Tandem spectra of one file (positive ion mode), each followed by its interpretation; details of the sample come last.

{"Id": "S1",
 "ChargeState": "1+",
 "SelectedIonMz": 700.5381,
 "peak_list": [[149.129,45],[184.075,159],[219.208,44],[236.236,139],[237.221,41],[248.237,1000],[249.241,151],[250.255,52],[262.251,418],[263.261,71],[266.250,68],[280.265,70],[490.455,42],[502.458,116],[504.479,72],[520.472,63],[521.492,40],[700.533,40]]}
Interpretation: C39H74NO9+; most likely C39H73NO9 as [M+H]+. No structure assigned. Likely class: Sphingolipids. Estimated probability 0.94. tR 13.5 min.
Peaks:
  m/z 700.533 precursor
  m/z 521.492 C34H65O3+ (C5H9NO6 lost)
  m/z 520.472 C33H62NO3+ (C6H12O6 lost)
  m/z 504.479 C33H62NO2+ (C6H12O7 lost)
  m/z 502.458 C33H60NO2+ (C6H14O7 lost)
  m/z 262.251 C18H32N+
  m/z 248.237 C17H30N+
  m/z 237.221 C16H29O+
  m/z 236.236 C16H30N+
  m/z 184.075 C12H10NO+

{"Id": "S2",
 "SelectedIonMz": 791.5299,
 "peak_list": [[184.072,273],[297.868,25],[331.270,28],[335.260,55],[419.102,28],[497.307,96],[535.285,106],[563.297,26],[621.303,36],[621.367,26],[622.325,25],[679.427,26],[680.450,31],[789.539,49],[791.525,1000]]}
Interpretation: Not annotated. tR 13.7 min.

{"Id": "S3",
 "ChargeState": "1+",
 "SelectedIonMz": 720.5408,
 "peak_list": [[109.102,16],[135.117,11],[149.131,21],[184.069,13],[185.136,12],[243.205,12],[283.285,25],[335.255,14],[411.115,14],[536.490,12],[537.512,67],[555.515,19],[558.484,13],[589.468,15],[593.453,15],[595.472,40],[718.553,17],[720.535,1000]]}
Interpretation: Lipid HexCer 34:2;O2 (C40H75NO8, [M+Na]+); chains and positions are not fixed. Another ion of the same compound would help confirm this. Estimated probability 0.91. tR 14.6 min.
Peaks:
  m/z 720.535 precursor
  m/z 595.472 C39H63O4+ (CH12NNaO4 lost)
  m/z 589.468 C33H65O8+ (C7H10NNa lost)
  m/z 558.484 C34H65NNaO3+ (C6H10O5 lost)
  m/z 555.515 C38H67O2+ (C2H8NNaO6 lost)
  m/z 149.131 C11H17+
  m/z 135.117 C10H15+

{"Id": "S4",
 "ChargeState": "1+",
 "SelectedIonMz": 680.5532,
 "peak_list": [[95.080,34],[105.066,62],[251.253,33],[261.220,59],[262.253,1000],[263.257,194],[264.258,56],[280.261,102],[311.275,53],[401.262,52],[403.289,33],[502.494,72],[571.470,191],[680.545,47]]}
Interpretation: C40H74NO7+; most likely C40H75NO8 as [M+H-H2O]+. No structure assigned. Likely class: Sphingolipids. Estimated probability 0.90. tR 14.6 min.
Peaks:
  m/z 680.545 precursor
  m/z 571.470 C37H63O4+ (C3H11NO3 lost)
  m/z 502.494 C34H64NO+ (C6H10O6 lost)
  m/z 280.261 C18H34NO+
  m/z 262.253 C18H32N+
  m/z 261.220 C18H29O+

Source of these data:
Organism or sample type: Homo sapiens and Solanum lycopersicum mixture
MS platform: maXis
Preparation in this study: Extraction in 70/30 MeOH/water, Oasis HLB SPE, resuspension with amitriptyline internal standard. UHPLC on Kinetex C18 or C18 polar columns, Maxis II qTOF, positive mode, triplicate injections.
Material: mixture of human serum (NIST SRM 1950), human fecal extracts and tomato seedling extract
Extract: 70/30 methanol/water, SPE Oasis HLB
Serum percent: 0
Study: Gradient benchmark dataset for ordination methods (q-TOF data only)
Keywords: Non targeted LC-MS/MS, metabolomics, Benchmarking dataset, Gradient benchmarking dataset, Pyramid benchmarking dataset
